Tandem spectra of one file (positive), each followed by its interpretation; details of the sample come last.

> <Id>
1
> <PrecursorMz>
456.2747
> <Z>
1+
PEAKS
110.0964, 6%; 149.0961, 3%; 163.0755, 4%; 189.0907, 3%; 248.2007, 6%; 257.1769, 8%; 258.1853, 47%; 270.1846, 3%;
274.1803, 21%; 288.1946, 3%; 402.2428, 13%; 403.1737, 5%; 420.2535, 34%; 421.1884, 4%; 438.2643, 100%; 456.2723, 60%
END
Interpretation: Ion formula C27H38NO5+; adduct and structure open. Estimated probability 0.99. RT = 6.0 min.
Annotated peaks: 456.2723: precursor | 438.2643: C27H36NO4+ loss of H2O | 420.2535: C27H34NO3+ loss of 2 H2O | 402.2428: C27H32NO2+ loss of 3 H2O | 274.1803: C17H24NO2+ | 258.1853: C17H24NO+ | 248.2007: C16H26NO+ | 163.0755: C10H11O2+ | 110.0964: C7H12N+

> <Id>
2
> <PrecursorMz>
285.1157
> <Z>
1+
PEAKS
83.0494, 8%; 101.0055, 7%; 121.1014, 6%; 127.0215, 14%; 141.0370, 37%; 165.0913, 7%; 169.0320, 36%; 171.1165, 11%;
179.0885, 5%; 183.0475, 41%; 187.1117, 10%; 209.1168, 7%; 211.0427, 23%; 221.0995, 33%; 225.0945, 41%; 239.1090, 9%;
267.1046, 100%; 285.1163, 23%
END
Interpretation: Ion formula C14H21O4S+; adduct and structure open. Estimated probability 0.94. RT = 6.0 min.
Annotated peaks: 285.1163: precursor | 267.1046: C14H19O3S+ loss of H2O | 239.1090: C13H19O2S+ loss of CH2O2 | 225.0945: C12H17O2S+ loss of C2H4O2 | 221.0995: C13H17OS+ loss of CH2O2 + H2O | 211.0427: C10H11O3S+ loss of C4H10O | 209.1168: C12H17O3+ loss of C2H4OS | 187.1117: C13H15O+ loss of CH6O3S | 183.0475: C9H11O2S+ | 179.0885: C11H15S+ | 171.1165: C13H15+ | 169.0320: C8H9O2S+ | 165.0913: C10H13O2+ | 141.0370: C7H9OS+ | 127.0215: C6H7OS+ | 121.1014: C9H13+ | 101.0055: C4H5OS+ | 83.0494: C5H7O+

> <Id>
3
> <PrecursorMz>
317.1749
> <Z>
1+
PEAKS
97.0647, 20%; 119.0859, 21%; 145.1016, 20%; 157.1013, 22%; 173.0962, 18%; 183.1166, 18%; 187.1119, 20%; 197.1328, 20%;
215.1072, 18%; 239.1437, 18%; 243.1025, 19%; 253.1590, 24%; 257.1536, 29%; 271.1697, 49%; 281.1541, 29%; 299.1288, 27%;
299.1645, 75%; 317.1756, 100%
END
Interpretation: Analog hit: Psilostachyin B | C=C1C(=O)OC2C1CCC(C)=C1CCC(=O)OC12C | [M+H]+ | delta +54.0470 | +C4H6. (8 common, 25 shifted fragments) Likely C19H24O4, observed as [M+H]+. The link is tentative. RT = 6.3 min.
Annotated peaks: 317.1756: precursor | 299.1645: C19H23O3+ loss of H2O | 281.1541: C19H21O2+ loss of 2 H2O | 271.1697: C18H23O2+ loss of CH2O2 | 257.1536: C17H21O2+ loss of C2H4O2 | 253.1590: C18H21O+ loss of CH2O2 + H2O | 239.1437: C17H19O+ loss of C2H6O3 | 215.1072: C14H15O2+ | 197.1328: C15H17+ | 187.1119: C13H15O+ | 183.1166: C14H15+ | 157.1013: C12H13+ | 145.1016: C11H13+ | 119.0859: C9H11+ | 97.0647: C6H9O+

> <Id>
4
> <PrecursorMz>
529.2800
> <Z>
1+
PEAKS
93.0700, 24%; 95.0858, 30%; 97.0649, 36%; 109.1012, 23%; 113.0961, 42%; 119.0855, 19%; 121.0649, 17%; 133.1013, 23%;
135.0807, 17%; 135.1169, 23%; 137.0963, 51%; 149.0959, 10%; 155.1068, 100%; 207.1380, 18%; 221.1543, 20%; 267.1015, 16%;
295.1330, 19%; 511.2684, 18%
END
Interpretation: Ion formula C30H41O8+; adduct and structure open. Estimated probability 0.98. RT = 6.4 min.
Annotated peaks: 511.2684: C30H39O7+ loss of H2O | 295.1330: C19H19O3+ | 267.1015: C17H15O3+ | 221.1543: C14H21O2+ | 207.1380: C13H19O2+ | 155.1068: C9H15O2+ | 149.0959: C10H13O+ | 137.0963: C9H13O+ | 135.1169: C10H15+ | 135.0807: C9H11O+ | 133.1013: C10H13+ | 121.0649: C8H9O+ | 119.0855: C9H11+ | 113.0961: C7H13O+ | 109.1012: C8H13+ | 97.0649: C6H9O+ | 95.0858: C7H11+ | 93.0700: C7H9+

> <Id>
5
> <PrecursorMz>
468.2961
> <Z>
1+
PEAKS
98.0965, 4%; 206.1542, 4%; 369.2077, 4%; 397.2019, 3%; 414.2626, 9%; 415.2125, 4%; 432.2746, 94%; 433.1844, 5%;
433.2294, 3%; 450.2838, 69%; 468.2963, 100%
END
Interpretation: Likely formula C25H41NO7 ([M+H]+, ion C25H42NO7+). Estimated probability 0.86. RT = 6.8 min.
Annotated peaks: 468.2963: precursor | 450.2838: C25H40NO6+ loss of H2O | 432.2746: C25H38NO5+ loss of 2 H2O | 414.2626: C25H36NO4+ loss of 3 H2O | 98.0965: C6H12N+

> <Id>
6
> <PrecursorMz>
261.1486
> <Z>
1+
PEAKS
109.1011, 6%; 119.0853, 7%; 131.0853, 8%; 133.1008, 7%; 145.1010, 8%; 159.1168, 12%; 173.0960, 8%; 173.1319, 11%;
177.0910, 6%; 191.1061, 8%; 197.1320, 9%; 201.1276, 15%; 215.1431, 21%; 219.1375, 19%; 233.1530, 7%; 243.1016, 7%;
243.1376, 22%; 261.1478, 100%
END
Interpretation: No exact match. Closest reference: Terrecyclic Acid, C=C1C(=O)CC2C3CCC(C(=O)O)C12CC3(C)C ([M+H]+ 249.1485), shifted by +12.0000 (+C). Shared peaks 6, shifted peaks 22. So [M+H]+ of C16H20O3. The formula is firmer than the structure. RT = 6.9 min.
Annotated peaks: 261.1478: precursor | 243.1376: C16H19O2+ loss of H2O | 233.1530: C15H21O2+ loss of CO | 219.1375: C14H19O2+ loss of C2H2O | 215.1431: C15H19O+ loss of CH2O2 | 201.1276: C14H17O+ loss of C2H4O2 | 197.1320: C15H17+ loss of CH2O2 + H2O | 177.0910: C11H13O2+ loss of C5H8O | 173.1319: C13H17+ loss of C3H4O3 | 173.0960: C12H13O+ loss of C4H8O2 | 159.1168: C12H15+ | 145.1010: C11H13+ | 133.1008: C10H13+ | 131.0853: C10H11+ | 119.0853: C9H11+

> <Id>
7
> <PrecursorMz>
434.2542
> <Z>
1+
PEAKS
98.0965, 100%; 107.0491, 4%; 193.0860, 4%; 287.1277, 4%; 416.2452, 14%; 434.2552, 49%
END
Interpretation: Likely formula C24H35NO6 ([M+H]+, ion C24H36NO6+). Estimated probability 0.92. RT = 7.0 min.
Annotated peaks: 434.2552: precursor | 416.2452: C24H34NO5+ loss of H2O | 287.1277: C17H19O4+ | 193.0860: C11H13O3+ | 98.0965: C6H12N+
Possible structures for C24H35NO6 [M+H]+ (probability): CC1=CC2OC(=O)C(CN3CCCCC3)C2C(OC(=O)C(C)C)CC(C)(O)C=CC1=O (0.11) | not listed (0.89)

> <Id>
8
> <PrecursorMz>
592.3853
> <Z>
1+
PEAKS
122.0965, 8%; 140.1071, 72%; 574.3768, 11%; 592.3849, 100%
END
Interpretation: Ion formula C33H54NO8+; adduct and structure open. Estimated probability 0.91. RT = 7.0 min.
Annotated peaks: 592.3849: precursor | 140.1071: C8H14NO+ | 122.0965: C8H12N+

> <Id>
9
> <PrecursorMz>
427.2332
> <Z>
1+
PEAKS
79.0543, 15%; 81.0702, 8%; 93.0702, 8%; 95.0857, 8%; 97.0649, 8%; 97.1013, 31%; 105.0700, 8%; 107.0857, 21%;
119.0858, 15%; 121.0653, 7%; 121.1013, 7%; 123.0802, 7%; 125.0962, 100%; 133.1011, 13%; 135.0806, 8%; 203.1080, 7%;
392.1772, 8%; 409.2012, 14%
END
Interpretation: Likely formula C22H34O8 ([M+H]+, ion C22H35O8+). Estimated probability 0.95. RT = 7.0 min.
Annotated peaks: 135.0806: C9H11O+ | 133.1011: C10H13+ | 125.0962: C8H13O+ | 123.0802: C8H11O+ | 121.1013: C9H13+ | 121.0653: C8H9O+ | 119.0858: C9H11+ | 107.0857: C8H11+ | 105.0700: C8H9+ | 97.1013: C7H13+ | 97.0649: C6H9O+ | 95.0857: C7H11+ | 93.0702: C7H9+ | 81.0702: C6H9+ | 79.0543: C6H7+

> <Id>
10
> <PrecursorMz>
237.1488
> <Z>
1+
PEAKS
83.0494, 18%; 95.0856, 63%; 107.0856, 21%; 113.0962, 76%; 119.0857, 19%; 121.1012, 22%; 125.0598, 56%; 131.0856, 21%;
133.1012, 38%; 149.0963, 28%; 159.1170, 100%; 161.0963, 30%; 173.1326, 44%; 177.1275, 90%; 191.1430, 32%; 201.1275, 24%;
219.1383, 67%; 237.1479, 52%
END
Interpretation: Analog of parthenolide (C=C1C(=O)OC2C1CCC(C)=CCCC1(C)OC21); mass difference -12.0000, -C. 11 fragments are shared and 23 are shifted. So [M+H]+ of C14H20O3. The scaffold is a hypothesis. RT = 7.1 min.
Annotated peaks: 237.1479: precursor | 219.1383: C14H19O2+ loss of H2O | 201.1275: C14H17O+ loss of 2 H2O | 191.1430: C13H19O+ loss of CH2O2 | 177.1275: C12H17O+ loss of C2H4O2 | 173.1326: C13H17+ loss of CH2O2 + H2O | 161.0963: C11H13O+ loss of C3H8O2 | 159.1170: C12H15+ loss of C2H6O3 | 149.0963: C10H13O+ loss of C4H8O2 | 133.1012: C10H13+ | 131.0856: C10H11+ | 125.0598: C7H9O2+ | 121.1012: C9H13+ | 119.0857: C9H11+ | 107.0856: C8H11+ | 95.0856: C7H11+

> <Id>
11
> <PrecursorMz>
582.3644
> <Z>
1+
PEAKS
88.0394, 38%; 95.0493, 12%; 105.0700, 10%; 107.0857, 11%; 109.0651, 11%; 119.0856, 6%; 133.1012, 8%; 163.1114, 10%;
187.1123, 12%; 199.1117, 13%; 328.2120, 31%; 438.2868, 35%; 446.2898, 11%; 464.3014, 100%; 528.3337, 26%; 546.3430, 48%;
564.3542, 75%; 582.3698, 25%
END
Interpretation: Ion formula C31H52NO9+; adduct and structure open. Estimated probability 0.97. RT = 7.1 min.
Annotated peaks: 582.3698: precursor | 564.3542: C31H50NO8+ loss of H2O | 546.3430: C31H48NO7+ loss of 2 H2O | 528.3337: C31H46NO6+ loss of 3 H2O | 464.3014: C26H42NO6+ | 446.2898: C26H40NO5+ | 438.2868: C24H40NO6+ | 328.2120: C17H30NO5+ | 199.1117: C14H15O+ | 187.1123: C13H15O+ | 163.1114: C11H15O+ | 133.1012: C10H13+ | 119.0856: C9H11+ | 109.0651: C7H9O+ | 107.0857: C8H11+ | 105.0700: C8H9+ | 95.0493: C6H7O+ | 88.0394: C3H6NO2+

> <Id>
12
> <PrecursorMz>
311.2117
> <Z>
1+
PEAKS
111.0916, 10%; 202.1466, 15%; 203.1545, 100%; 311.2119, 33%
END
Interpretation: Ion formula probably C20H27N2O+. Estimated probability 0.79. RT = 7.2 min.
Annotated peaks: 311.2119: precursor | 203.1545: C13H19N2+ | 202.1466: C13H18N2+• | 111.0916: C6H11N2+

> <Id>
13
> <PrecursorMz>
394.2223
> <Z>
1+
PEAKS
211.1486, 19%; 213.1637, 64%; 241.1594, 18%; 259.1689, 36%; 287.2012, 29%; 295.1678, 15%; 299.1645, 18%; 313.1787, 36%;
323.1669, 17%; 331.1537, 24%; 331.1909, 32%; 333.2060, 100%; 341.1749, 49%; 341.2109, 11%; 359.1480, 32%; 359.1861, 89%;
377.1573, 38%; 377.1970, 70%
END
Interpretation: Likely formula C21H28O6 ([M+NH4]+, ion C21H32NO6+). Estimated probability 0.95. RT = 7.2 min.
Annotated peaks: 377.1970: C21H29O6+ loss of NH3 | 359.1861: C21H27O5+ loss of H2O + NH3 | 341.1749: C21H25O4+ loss of 2 H2O + NH3 | 333.2060: C20H29O4+ loss of CH3NO2 | 331.1909: C20H27O4+ loss of CH5NO2 | 331.1537: C19H23O5+ loss of C2H9NO | 313.1787: C20H25O3+ loss of CH7NO3 | 299.1645: C19H23O3+ loss of C2H9NO3 | 287.2012: C19H27O2+ | 259.1689: C17H23O2+ | 241.1594: C17H21O+ | 213.1637: C16H21+ | 211.1486: C16H19+

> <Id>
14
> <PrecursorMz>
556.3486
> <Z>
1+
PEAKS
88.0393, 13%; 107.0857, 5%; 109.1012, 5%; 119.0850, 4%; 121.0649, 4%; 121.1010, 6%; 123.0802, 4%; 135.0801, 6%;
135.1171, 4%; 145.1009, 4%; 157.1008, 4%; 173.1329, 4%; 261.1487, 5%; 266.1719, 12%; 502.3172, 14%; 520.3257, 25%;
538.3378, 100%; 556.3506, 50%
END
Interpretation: Ion formula probably C29H50NO9+. Estimated probability 0.73. RT = 7.4 min.
Annotated peaks: 556.3506: precursor | 538.3378: C29H48NO8+ loss of H2O | 520.3257: C29H46NO7+ loss of 2 H2O | 502.3172: C29H44NO6+ loss of 3 H2O | 261.1487: C16H21O3+ | 135.0801: C9H11O+ | 121.1010: C9H13+ | 119.0850: C9H11+ | 109.1012: C8H13+ | 107.0857: C8H11+ | 88.0393: C3H6NO2+

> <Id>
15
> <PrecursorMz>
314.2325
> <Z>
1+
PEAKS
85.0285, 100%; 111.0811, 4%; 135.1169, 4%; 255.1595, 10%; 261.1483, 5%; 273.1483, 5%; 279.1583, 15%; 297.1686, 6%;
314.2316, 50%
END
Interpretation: Ion formula C17H32NO4+; adduct and structure open. Class: Fatty Acyls. Estimated probability 1.00. RT = 7.5 min.
Annotated peaks: 314.2316: precursor | 255.1595: C14H23O4+ loss of C3H9N | 135.1169: C10H15+ | 85.0285: C4H5O2+

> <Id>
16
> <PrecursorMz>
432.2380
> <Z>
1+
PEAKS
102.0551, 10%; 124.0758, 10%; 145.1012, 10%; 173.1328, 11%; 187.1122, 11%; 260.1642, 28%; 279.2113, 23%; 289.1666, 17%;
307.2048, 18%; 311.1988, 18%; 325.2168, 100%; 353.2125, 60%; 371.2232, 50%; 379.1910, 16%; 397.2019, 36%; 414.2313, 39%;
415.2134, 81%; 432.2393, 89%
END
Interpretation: Ion formula probably C24H34NO6+. Estimated probability 0.82. RT = 7.5 min.
Annotated peaks: 432.2393: precursor | 415.2134: C24H31O6+ loss of NH3 | 397.2019: C24H29O5+ loss of H2O + NH3 | 379.1910: C24H27O4+ loss of 2 H2O + NH3 | 371.2232: C23H31O4+ loss of CH3NO2 | 353.2125: C23H29O3+ loss of CH5NO3 | 325.2168: C22H29O2+ | 307.2048: C22H27O+ | 289.1666: C17H23NO3+• | 279.2113: C21H27+ | 260.1642: C16H22NO2+ | 187.1122: C13H15O+ | 173.1328: C13H17+ | 145.1012: C11H13+ | 124.0758: C7H10NO+ | 102.0551: C4H8NO2+

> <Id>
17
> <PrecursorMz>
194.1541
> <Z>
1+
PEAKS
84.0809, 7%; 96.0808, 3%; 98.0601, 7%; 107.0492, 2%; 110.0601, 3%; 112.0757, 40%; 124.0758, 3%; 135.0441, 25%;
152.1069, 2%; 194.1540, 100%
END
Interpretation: Ion formula C12H20NO+; adduct and structure open. Estimated probability 1.00. RT = 7.6 min.
Annotated peaks: 194.1540: precursor | 152.1069: C9H14NO+ loss of C3H6 | 124.0758: C7H10NO+ loss of C5H10 | 112.0757: C6H10NO+ loss of C6H10 | 110.0601: C6H8NO+ loss of C6H12 | 107.0492: C7H7O+ loss of C5H13N | 98.0601: C5H8NO+ loss of C7H12 | 96.0808: C6H10N+ loss of C6H10O | 84.0809: C5H10N+

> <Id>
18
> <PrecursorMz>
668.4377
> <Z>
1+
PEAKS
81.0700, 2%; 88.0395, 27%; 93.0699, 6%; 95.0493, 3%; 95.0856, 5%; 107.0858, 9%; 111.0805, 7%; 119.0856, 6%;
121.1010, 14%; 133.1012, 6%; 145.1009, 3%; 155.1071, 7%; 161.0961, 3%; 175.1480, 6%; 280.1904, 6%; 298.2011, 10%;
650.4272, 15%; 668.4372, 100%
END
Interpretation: Ion formula C36H62NO10+; adduct and structure open. Estimated probability 0.99. RT = 7.6 min.
Annotated peaks: 668.4372: precursor | 650.4272: C36H60NO9+ loss of H2O | 298.2011: C16H28NO4+ | 280.1904: C16H26NO3+ | 175.1480: C13H19+ | 161.0961: C11H13O+ | 155.1071: C9H15O2+ | 145.1009: C11H13+ | 133.1012: C10H13+ | 121.1010: C9H13+ | 119.0856: C9H11+ | 111.0805: C7H11O+ | 107.0858: C8H11+ | 95.0856: C7H11+ | 95.0493: C6H7O+ | 93.0699: C7H9+ | 88.0395: C3H6NO2+ | 81.0700: C6H9+

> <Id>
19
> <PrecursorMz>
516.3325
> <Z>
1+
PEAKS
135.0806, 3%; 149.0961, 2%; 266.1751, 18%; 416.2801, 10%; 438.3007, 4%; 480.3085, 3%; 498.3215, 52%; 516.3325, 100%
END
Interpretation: Ion formula C30H46NO6+; adduct and structure open. Estimated probability 1.00. RT = 7.6 min.
Annotated peaks: 516.3325: precursor | 498.3215: C30H44NO5+ loss of H2O | 438.3007: C28H40NO3+ loss of C2H6O3 | 416.2801: C25H38NO4+ | 266.1751: C15H24NO3+ | 149.0961: C10H13O+ | 135.0806: C9H11O+

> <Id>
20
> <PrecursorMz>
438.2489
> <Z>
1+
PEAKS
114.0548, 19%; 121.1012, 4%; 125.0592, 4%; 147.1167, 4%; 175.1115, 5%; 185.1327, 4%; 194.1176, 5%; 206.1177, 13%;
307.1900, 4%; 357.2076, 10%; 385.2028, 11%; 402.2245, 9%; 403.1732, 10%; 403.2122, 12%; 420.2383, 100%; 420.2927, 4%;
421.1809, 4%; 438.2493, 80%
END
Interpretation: Ion formula probably C23H36NO7+. Estimated probability 0.75. RT = 7.6 min.
Annotated peaks: 438.2493: precursor | 420.2383: C23H34NO6+ loss of H2O | 403.2122: C23H31O6+ loss of H2O + NH3 | 385.2028: C23H29O5+ loss of 2 H2O + NH3 | 357.2076: C22H29O4+ loss of CH7NO3 | 206.1177: C12H16NO2+ | 194.1176: C11H16NO2+ | 185.1327: C14H17+ | 175.1115: C12H15O+ | 147.1167: C11H15+ | 125.0592: C7H9O2+ | 114.0548: C5H8NO2+

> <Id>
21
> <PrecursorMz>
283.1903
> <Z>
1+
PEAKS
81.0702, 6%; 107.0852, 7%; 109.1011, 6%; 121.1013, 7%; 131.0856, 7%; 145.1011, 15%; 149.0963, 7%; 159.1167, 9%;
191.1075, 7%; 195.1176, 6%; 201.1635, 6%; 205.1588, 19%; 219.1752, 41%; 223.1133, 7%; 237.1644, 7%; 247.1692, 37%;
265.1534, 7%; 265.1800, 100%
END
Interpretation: Ion formula probably C16H27O4+. Estimated probability 0.77. RT = 7.7 min.
Annotated peaks: 265.1800: C16H25O3+ loss of H2O | 247.1692: C16H23O2+ loss of 2 H2O | 219.1752: C15H23O+ loss of CH2O2 + H2O | 205.1588: C14H21O+ loss of C2H6O3 | 201.1635: C15H21+ loss of CH6O4 | 195.1176: C15H15+ loss of CH12O4 | 149.0963: C10H13O+ | 145.1011: C11H13+ | 131.0856: C10H11+ | 121.1013: C9H13+ | 109.1011: C8H13+ | 107.0852: C8H11+ | 81.0702: C6H9+

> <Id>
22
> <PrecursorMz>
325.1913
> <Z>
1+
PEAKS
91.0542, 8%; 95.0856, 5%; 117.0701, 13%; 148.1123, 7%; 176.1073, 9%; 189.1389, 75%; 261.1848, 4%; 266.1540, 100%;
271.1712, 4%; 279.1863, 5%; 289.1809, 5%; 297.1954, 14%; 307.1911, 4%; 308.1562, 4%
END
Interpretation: Ion formula C20H25N2O2+; adduct and structure open. Estimated probability 0.99. RT = 7.7 min.
Annotated peaks: 297.1954: C19H25N2O+ loss of CO | 279.1863: C19H23N2+ loss of CH2O2 | 266.1540: C18H20NO+ loss of C2H5NO | 189.1389: C12H17N2+ | 176.1073: C11H14NO+ | 148.1123: C10H14N+ | 117.0701: C9H9+ | 95.0856: C7H11+ | 91.0542: C7H7+

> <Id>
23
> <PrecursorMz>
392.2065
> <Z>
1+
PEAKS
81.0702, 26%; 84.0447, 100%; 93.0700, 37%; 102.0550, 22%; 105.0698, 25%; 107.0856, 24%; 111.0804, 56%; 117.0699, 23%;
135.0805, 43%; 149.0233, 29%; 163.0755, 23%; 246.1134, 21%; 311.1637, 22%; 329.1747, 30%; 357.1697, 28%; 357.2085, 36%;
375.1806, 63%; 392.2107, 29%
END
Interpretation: Ion formula C21H30NO6+; adduct and structure open. Estimated probability 1.00. RT = 7.8 min.
Annotated peaks: 392.2107: precursor | 375.1806: C21H27O6+ loss of NH3 | 357.1697: C21H25O5+ loss of H2O + NH3 | 329.1747: C20H25O4+ loss of CH5NO2 | 311.1637: C20H23O3+ loss of CH7NO3 | 246.1134: C14H16NO3+ | 163.0755: C10H11O2+ | 149.0233: C8H5O3+ | 135.0805: C9H11O+ | 117.0699: C9H9+ | 111.0804: C7H11O+ | 107.0856: C8H11+ | 105.0698: C8H9+ | 93.0700: C7H9+ | 81.0702: C6H9+

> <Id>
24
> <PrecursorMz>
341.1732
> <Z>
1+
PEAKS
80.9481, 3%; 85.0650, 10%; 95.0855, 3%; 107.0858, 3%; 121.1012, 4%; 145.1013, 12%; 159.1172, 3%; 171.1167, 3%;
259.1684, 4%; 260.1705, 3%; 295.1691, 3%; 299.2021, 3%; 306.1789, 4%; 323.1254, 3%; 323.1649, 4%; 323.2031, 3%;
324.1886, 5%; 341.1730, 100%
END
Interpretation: Ion formula C19H26NaO4+; adduct and structure open. Another ion of the same compound would help confirm this. Estimated probability 0.96. RT = 7.9 min.
Annotated peaks: 341.1730: precursor | 259.1684: C17H23O2+ loss of C2H3NaO2 | 171.1167: C13H15+ | 159.1172: C12H15+ | 145.1013: C11H13+ | 121.1012: C9H13+ | 107.0858: C8H11+ | 95.0855: C7H11+ | 85.0650: C5H9O+

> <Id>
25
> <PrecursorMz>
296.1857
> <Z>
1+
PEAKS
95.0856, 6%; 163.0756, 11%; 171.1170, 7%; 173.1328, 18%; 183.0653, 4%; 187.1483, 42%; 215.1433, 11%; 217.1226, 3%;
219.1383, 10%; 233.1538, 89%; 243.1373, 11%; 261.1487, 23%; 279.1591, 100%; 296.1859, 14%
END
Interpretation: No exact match. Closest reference: Ambrosic acid, C=C(C(=O)O)C1CC2(C)C(=O)CCC23OC1CC3C ([M+NH4]+ 282.1700), shifted by +14.0157 (+CH2). (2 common, 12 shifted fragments) Ion C16H26NO4+, neutral C16H22O4. The formula is firmer than the structure. RT = 7.9 min.
Annotated peaks: 296.1859: precursor | 279.1591: C16H23O4+ loss of NH3 | 261.1487: C16H21O3+ loss of H2O + NH3 | 243.1373: C16H19O2+ loss of 2 H2O + NH3 | 233.1538: C15H21O2+ loss of CH5NO2 | 219.1383: C14H19O2+ loss of C2H7NO2 | 215.1433: C15H19O+ loss of CH7NO3 | 187.1483: C14H19+ | 173.1328: C13H17+ | 171.1170: C13H15+ | 163.0756: C10H11O2+ | 95.0856: C7H11+

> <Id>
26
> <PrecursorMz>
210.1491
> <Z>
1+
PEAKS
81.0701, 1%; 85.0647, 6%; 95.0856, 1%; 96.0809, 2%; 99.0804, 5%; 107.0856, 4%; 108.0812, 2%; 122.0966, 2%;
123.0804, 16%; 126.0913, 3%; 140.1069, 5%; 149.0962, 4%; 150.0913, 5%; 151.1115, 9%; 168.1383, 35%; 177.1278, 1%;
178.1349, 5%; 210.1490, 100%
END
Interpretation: Ion formula C12H20NO2+; adduct and structure open. Estimated probability 1.00. RT = 7.9 min.
Annotated peaks: 210.1490: precursor | 168.1383: C10H18NO+ loss of C2H2O | 151.1115: C10H15O+ loss of C2H5NO | 150.0913: C9H12NO+ loss of C3H8O | 149.0962: C10H13O+ loss of C2H7NO | 140.1069: C8H14NO+ loss of C4H6O | 126.0913: C7H12NO+ loss of C5H8O | 123.0804: C8H11O+ loss of C4H9NO | 122.0966: C8H12N+ loss of C4H8O2 | 108.0812: C7H10N+ | 107.0856: C8H11+ | 99.0804: C6H11O+ | 96.0809: C6H10N+ | 95.0856: C7H11+ | 85.0647: C5H9O+ | 81.0701: C6H9+

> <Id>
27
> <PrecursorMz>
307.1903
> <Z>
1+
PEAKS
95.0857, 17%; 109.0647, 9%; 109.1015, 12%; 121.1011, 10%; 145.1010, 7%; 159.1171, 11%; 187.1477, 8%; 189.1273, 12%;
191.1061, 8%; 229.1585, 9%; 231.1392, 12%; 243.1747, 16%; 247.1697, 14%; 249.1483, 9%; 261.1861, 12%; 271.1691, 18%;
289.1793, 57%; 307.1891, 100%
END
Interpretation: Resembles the [M+H-H2O]+ spectrum of artemisinin (CC1CCC2C(C)C(=O)OC3OC4(C)CCC1C32OO4, m/z 265.1434); the precursor differs by +C3H6. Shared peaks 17, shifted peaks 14. That gives C18H27O4+. The scaffold is a hypothesis. RT = 7.9 min.
Annotated peaks: 307.1891: precursor | 289.1793: C18H25O3+ loss of H2O | 271.1691: C18H23O2+ loss of 2 H2O | 261.1861: C17H25O2+ loss of CH2O2 | 249.1483: C15H21O3+ loss of C3H6O | 247.1697: C16H23O2+ loss of C2H4O2 | 243.1747: C17H23O+ loss of CH2O2 + H2O | 229.1585: C16H21O+ loss of C2H6O3 | 191.1061: C12H15O2+ | 189.1273: C13H17O+ | 187.1477: C14H19+ | 159.1171: C12H15+ | 145.1010: C11H13+ | 121.1011: C9H13+ | 109.0647: C7H9O+ | 95.0857: C7H11+

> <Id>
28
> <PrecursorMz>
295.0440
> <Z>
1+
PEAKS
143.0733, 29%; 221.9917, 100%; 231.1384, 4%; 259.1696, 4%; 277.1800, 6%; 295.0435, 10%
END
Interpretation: Likely formula C13H15BrN2O ([M+H]+, ion C13H16BrN2O+). Class: Indoles and derivatives. Estimated probability 0.95. RT = 8.0 min.
Annotated peaks: 295.0435: precursor | 221.9917: C10H9BrN+ loss of C3H7NO | 143.0733: C10H9N+•

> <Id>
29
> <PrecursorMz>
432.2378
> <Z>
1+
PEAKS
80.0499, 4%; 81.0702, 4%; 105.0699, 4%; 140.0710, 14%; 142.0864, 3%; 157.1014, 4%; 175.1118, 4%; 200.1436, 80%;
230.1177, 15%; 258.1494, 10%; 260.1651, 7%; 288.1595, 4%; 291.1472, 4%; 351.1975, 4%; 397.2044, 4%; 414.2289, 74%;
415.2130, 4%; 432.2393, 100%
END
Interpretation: Ion formula C24H34NO6+; adduct and structure open. Estimated probability 0.91. RT = 8.0 min.
Annotated peaks: 432.2393: precursor | 415.2130: C24H31O6+ loss of NH3 | 414.2289: C24H32NO5+ loss of H2O | 288.1595: C17H22NO3+ | 260.1651: C16H22NO2+ | 258.1494: C16H20NO2+ | 230.1177: C14H16NO2+ | 200.1436: C14H18N+ | 175.1118: C12H15O+ | 157.1014: C12H13+ | 142.0864: C7H12NO2+ | 140.0710: C7H10NO2+ | 105.0699: C8H9+ | 81.0702: C6H9+ | 80.0499: C5H6N+

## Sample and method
Source given for the study: environmental samples
Instrument: Q Exactive
Preparation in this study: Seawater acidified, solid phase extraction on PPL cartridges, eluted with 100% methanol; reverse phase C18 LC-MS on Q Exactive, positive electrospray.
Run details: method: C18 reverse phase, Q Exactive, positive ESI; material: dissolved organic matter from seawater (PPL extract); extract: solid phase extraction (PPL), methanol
Data set: Lab ETNP 2017 and 2018
